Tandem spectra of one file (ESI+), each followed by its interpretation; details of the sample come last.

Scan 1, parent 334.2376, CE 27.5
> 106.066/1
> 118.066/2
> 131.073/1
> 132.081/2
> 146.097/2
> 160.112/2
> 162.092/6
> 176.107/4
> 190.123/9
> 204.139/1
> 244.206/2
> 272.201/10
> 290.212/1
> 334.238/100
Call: Likely formula C20H31NO3 ([M+H]+, ion C20H32NO3+). Confidence 0.84.
Peaks:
334.238 C20H32NO3+ (precursor)
290.212 C18H28NO2+ (C2H4O lost)
272.201 C18H26NO+ (C2H6O2 lost)
244.206 C17H26N+ (C3H6O3 lost)
204.139 C13H18NO+ (C7H14O2 lost)
190.123 C12H16NO+ (C8H16O2 lost)
176.107 C11H14NO+ (C9H18O2 lost)
162.092 C10H12NO+ (C10H20O2 lost)
160.112 C11H14N+ (C9H18O3 lost)
146.097 C10H12N+ (C10H20O3 lost)
132.081 C9H10N+
118.066 C8H8N+
106.066 C7H8N+

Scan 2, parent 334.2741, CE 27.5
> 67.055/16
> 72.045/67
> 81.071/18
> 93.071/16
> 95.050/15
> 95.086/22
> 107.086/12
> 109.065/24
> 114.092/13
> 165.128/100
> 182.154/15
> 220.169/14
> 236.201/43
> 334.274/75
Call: Composition C21H36NO2+; not identified further. Confidence 0.97.
Peaks:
334.274 C21H36NO2+ (precursor)
236.201 C15H26NO+ (C6H10O lost)
220.169 C14H22NO+ (C7H14O lost)
182.154 C11H20NO+ (C10H16O lost)
165.128 C11H17O+ (C10H19NO lost)
114.092 C6H12NO+
109.065 C7H9O+
107.086 C8H11+
95.086 C7H11+
95.050 C6H7O+
93.071 C7H9+
81.071 C6H9+
72.045 C3H6NO+
67.055 C5H7+

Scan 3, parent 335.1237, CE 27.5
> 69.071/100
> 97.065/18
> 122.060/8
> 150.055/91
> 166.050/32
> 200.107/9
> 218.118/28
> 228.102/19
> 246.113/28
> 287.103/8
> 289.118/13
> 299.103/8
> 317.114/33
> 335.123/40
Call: Composition C16H19N2O6+; not identified further. Confidence 0.95.
Peaks:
335.123 C16H19N2O6+ (precursor)
317.114 C16H17N2O5+ (H2O lost)
299.103 C16H15N2O4+ (2 H2O lost)
289.118 C15H17N2O4+ (CH2O2 lost)
287.103 C15H15N2O4+ (CH4O2 lost)
246.113 C14H16NO3+ (C2H3NO3 lost)
228.102 C14H14NO2+ (C2H5NO4 lost)
218.118 C13H16NO2+ (C3H3NO4 lost)
200.107 C13H14NO+ (C3H5NO5 lost)
166.050 C8H8NO3+ (C8H11NO3 lost)
150.055 C8H8NO2+ (C8H11NO4 lost)
122.060 C7H8NO+
97.065 C6H9O+
69.071 C5H9+

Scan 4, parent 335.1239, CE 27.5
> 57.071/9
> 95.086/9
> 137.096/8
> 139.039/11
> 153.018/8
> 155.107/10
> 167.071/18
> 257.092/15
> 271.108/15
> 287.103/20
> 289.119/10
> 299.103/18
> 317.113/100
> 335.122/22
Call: Likely formula C16H18N2O6 ([M+H]+, ion C16H19N2O6+). Confidence 0.81.
Peaks:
335.122 C16H19N2O6+ (precursor)
317.113 C16H17N2O5+ (H2O lost)
299.103 C16H15N2O4+ (2 H2O lost)
289.119 C15H17N2O4+ (CH2O2 lost)
287.103 C15H15N2O4+ (CH4O2 lost)
271.108 C15H15N2O3+ (CH2O2 + H2O lost)
257.092 C14H13N2O3+ (C2H6O3 lost)
167.071 C9H11O3+ (C7H8N2O3 lost)
155.107 C9H15O2+ (C7H4N2O4 lost)
153.018 C7H5O4+ (C9H14N2O2 lost)
139.039 C7H7O3+ (C9H12N2O3 lost)
137.096 C9H13O+ (C7H6N2O5 lost)
95.086 C7H11+
57.071 C4H9+

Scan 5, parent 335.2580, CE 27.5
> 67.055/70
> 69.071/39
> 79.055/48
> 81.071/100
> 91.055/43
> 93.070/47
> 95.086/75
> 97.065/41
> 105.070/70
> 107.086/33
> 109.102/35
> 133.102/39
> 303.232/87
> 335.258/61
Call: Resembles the [M+H]+ spectrum of FA 18:4 (m/z 277.2162); the precursor differs by +C3H6O. So [M+H]+ of C21H34O3. Treat the relationship as a lead only.
Peaks:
335.258 C21H35O3+ (precursor)
133.102 C10H13+
109.102 C8H13+
107.086 C8H11+
105.070 C8H9+
97.065 C6H9O+
95.086 C7H11+
93.070 C7H9+
91.055 C7H7+
81.071 C6H9+
79.055 C6H7+
69.071 C5H9+
67.055 C5H7+

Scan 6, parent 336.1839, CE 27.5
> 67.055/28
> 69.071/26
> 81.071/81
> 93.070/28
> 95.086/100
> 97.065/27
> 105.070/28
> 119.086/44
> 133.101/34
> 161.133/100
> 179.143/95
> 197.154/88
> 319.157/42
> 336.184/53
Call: Likely formula C15H29NO5S ([M+H]+, ion C15H30NO5S+). Confidence 0.98.
Peaks:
336.184 C15H30NO5S+ (precursor)
319.157 C15H27O5S+ (NH3 lost)
197.154 C12H21O2+ (C3H9NO3S lost)
179.143 C12H19O+ (C3H11NO4S lost)
161.133 C12H17+ (C3H13NO5S lost)
133.101 C10H13+
119.086 C9H11+
105.070 C8H9+
97.065 C6H9O+
95.086 C7H11+
93.070 C7H9+
81.071 C6H9+
69.071 C5H9+
67.055 C5H7+

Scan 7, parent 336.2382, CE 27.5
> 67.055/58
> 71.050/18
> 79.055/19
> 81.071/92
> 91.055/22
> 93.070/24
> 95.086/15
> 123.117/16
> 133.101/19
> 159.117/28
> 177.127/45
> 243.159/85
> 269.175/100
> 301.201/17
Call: Likely formula C16H30O6 ([M+NH4]+, ion C16H34NO6+). Confidence 0.91.
Peaks:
301.201 C16H29O5+ (H2O + NH3 lost)
269.175 C15H25O4+ (CH9NO2 lost)
243.159 C13H23O4+ (C3H11NO2 lost)
177.127 C12H17O+ (C4H17NO5 lost)
159.117 C12H15+ (C4H19NO6 lost)
133.101 C10H13+
123.117 C9H15+
95.086 C7H11+
93.070 C7H9+
91.055 C7H7+
81.071 C6H9+
79.055 C6H7+
71.050 C4H7O+
67.055 C5H7+

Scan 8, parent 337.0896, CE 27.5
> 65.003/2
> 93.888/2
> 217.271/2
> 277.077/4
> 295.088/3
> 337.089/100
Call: Unassigned.

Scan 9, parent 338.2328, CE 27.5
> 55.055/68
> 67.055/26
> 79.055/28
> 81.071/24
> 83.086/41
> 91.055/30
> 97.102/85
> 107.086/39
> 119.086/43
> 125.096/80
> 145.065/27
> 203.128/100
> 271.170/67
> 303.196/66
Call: Likely formula C19H28O4 ([M+NH4]+, ion C19H32NO4+). Confidence 0.98.
Peaks:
303.196 C19H27O3+ (H2O + NH3 lost)
271.170 C18H23O2+ (CH9NO2 lost)
203.128 C10H19O4+ (C9H13N lost)
145.065 C10H9O+ (C9H23NO3 lost)
125.096 C8H13O+
119.086 C9H11+
107.086 C8H11+
97.102 C7H13+
91.055 C7H7+
83.086 C6H11+
81.071 C6H9+
79.055 C6H7+
67.055 C5H7+
55.055 C4H7+

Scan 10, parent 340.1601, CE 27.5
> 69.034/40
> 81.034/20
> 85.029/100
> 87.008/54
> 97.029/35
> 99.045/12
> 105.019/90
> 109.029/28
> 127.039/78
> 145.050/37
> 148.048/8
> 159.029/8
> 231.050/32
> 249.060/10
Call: Likely formula C13H22O9 ([M+NH4]+, ion C13H26NO9+). Confidence 0.99.
Peaks:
159.029 C6H7O5+ (C7H19NO4 lost)
145.050 C6H9O4+ (C7H17NO5 lost)
127.039 C6H7O3+
109.029 C6H5O2+
105.019 C3H5O4+
99.045 C5H7O2+
97.029 C5H5O2+
87.008 C3H3O3+
85.029 C4H5O2+
81.034 C5H5O+
69.034 C4H5O+
Possible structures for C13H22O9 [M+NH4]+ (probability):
CCCCOC1OC(COC(=O)CC(=O)O)C(O)C(O)C1O (in silico) (0.11)
CC(C)COC1OC(COC(=O)CC(=O)O)C(O)C(O)C1O (in silico) (0.03)
something else (0.86)

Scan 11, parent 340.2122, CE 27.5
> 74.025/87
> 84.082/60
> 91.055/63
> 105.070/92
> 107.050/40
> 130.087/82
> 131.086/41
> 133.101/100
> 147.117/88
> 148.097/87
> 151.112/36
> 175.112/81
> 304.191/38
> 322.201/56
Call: Composition C18H30NO5+; not identified further. Confidence 0.99.
Peaks:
322.201 C18H28NO4+ (H2O lost)
304.191 C18H26NO3+ (2 H2O lost)
175.112 C12H15O+ (C6H15NO4 lost)
151.112 C10H15O+ (C8H15NO4 lost)
148.097 C6H14NO3+ (C12H16O2 lost)
147.117 C11H15+ (C7H15NO5 lost)
133.101 C10H13+
131.086 C10H11+
130.087 C6H12NO2+
107.050 C7H7O+
105.070 C8H9+
91.055 C7H7+
84.082 C5H10N+
74.025 C2H4NO2+

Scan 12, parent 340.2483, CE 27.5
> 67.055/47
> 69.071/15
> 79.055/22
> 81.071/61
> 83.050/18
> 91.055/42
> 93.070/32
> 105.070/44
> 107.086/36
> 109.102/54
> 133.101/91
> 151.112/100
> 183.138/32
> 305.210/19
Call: Likely formula C19H30O4 ([M+NH4]+, ion C19H34NO4+). Confidence 0.96.
Peaks:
183.138 C11H19O2+ (C8H15NO2 lost)
151.112 C10H15O+ (C9H19NO3 lost)
133.101 C10H13+
109.102 C8H13+
107.086 C8H11+
105.070 C8H9+
93.070 C7H9+
91.055 C7H7+
83.050 C5H7O+
81.071 C6H9+
79.055 C6H7+
69.071 C5H9+
67.055 C5H7+

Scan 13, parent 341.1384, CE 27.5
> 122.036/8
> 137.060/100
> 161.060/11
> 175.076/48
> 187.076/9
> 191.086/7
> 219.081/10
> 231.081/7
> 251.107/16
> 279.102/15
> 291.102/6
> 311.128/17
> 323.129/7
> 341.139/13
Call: Composition C20H21O5+; not identified further. Confidence 1.00.
Peaks:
341.139 C20H21O5+ (precursor)
323.129 C20H19O4+ (H2O lost)
311.128 C19H19O4+ (CH2O lost)
291.102 C19H15O3+ (CH6O2 lost)
279.102 C18H15O3+ (C2H6O2 lost)
251.107 C17H15O2+ (C3H6O3 lost)
231.081 C17H11O+ (C3H10O4 lost)
219.081 C16H11O+ (C4H10O4 lost)
191.086 C15H11+ (C5H10O5 lost)
187.076 C12H11O2+ (C8H10O3 lost)
175.076 C11H11O2+ (C9H10O3 lost)
161.060 C10H9O2+ (C10H12O3 lost)
137.060 C8H9O2+

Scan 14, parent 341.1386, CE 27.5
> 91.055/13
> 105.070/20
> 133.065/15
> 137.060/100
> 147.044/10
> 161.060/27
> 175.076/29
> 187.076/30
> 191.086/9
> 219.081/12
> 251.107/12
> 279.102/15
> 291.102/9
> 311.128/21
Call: Composition C20H21O5+; not identified further. Confidence 1.00.
Peaks:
311.128 C19H19O4+ (CH2O lost)
291.102 C19H15O3+ (CH6O2 lost)
279.102 C18H15O3+ (C2H6O2 lost)
251.107 C17H15O2+ (C3H6O3 lost)
219.081 C16H11O+ (C4H10O4 lost)
191.086 C15H11+ (C5H10O5 lost)
187.076 C12H11O2+ (C8H10O3 lost)
175.076 C11H11O2+ (C9H10O3 lost)
161.060 C10H9O2+ (C10H12O3 lost)
147.044 C9H7O2+ (C11H14O3 lost)
137.060 C8H9O2+
133.065 C9H9O+
105.070 C8H9+
91.055 C7H7+

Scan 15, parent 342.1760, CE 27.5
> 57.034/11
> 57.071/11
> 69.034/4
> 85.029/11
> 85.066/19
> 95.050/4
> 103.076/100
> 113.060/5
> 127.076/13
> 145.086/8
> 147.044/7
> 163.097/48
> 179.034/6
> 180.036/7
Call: Likely formula C13H24O9 ([M+NH4]+, ion C13H28NO9+). Confidence 0.98.
Peaks:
179.034 C9H7O4+ (C4H21NO5 lost)
163.097 C7H15O4+ (C6H13NO5 lost)
147.044 C9H7O2+ (C4H21NO7 lost)
145.086 C7H13O3+ (C6H15NO6 lost)
127.076 C7H11O2+
113.060 C6H9O2+
103.076 C5H11O2+
85.066 C5H9O+
85.029 C4H5O2+
57.071 C4H9+
57.034 C3H5O+

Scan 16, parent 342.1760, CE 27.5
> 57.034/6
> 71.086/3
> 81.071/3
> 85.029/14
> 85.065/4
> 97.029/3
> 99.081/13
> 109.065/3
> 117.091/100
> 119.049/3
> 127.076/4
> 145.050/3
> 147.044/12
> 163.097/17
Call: Likely formula C13H24O9 ([M+NH4]+, ion C13H28NO9+). Confidence 0.95.
Peaks:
163.097 C7H15O4+ (C6H13NO5 lost)
147.044 C9H7O2+ (C4H21NO7 lost)
127.076 C7H11O2+
117.091 C6H13O2+
99.081 C6H11O+
85.065 C5H9O+
85.029 C4H5O2+
57.034 C3H5O+

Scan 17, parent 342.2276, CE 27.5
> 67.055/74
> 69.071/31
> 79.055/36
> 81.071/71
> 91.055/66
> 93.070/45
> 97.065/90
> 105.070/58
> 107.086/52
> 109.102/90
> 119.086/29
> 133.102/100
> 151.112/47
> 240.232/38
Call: Composition C18H32NO5+; not identified further. Confidence 0.99.
Peaks:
240.232 C15H30NO+ (C3H2O4 lost)
151.112 C10H15O+ (C8H17NO4 lost)
133.102 C10H13+
119.086 C9H11+
109.102 C8H13+
107.086 C8H11+
105.070 C8H9+
97.065 C6H9O+
93.070 C7H9+
91.055 C7H7+
81.071 C6H9+
79.055 C6H7+
69.071 C5H9+
67.055 C5H7+

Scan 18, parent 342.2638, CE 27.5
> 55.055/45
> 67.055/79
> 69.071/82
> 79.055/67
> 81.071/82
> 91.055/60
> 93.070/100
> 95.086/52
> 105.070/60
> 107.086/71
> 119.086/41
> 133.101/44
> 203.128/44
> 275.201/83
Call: Likely formula C19H32O4 ([M+NH4]+, ion C19H36NO4+). Confidence 0.97.
Peaks:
275.201 C18H27O2+ (CH9NO2 lost)
203.128 C10H19O4+ (C9H17N lost)
133.101 C10H13+
119.086 C9H11+
107.086 C8H11+
105.070 C8H9+
95.086 C7H11+
93.070 C7H9+
91.055 C7H7+
81.071 C6H9+
79.055 C6H7+
69.071 C5H9+
67.055 C5H7+
55.055 C4H7+

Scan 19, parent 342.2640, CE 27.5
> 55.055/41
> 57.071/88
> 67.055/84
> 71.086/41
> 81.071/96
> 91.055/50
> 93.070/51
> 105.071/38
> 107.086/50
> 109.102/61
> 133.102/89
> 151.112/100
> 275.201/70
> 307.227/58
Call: Composition C19H36NO4+; not identified further. Confidence 1.00.
Peaks:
307.227 C19H31O3+ (H2O + NH3 lost)
275.201 C18H27O2+ (CH9NO2 lost)
151.112 C10H15O+ (C9H21NO3 lost)
133.102 C10H13+
109.102 C8H13+
107.086 C8H11+
105.071 C8H9+
93.070 C7H9+
91.055 C7H7+
81.071 C6H9+
71.086 C5H11+
67.055 C5H7+
57.071 C4H9+
55.055 C4H7+

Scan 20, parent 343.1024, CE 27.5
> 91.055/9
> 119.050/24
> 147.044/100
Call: Likely formula C15H18O9 ([M+H]+, ion C15H19O9+). Confidence 0.99.
Peaks:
147.044 C9H7O2+ (C6H12O7 lost)
119.050 C8H7O+
91.055 C7H7+

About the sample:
Study organism: Robinia pseudoacacia
Mass spectrometer: Q Exactive
Study: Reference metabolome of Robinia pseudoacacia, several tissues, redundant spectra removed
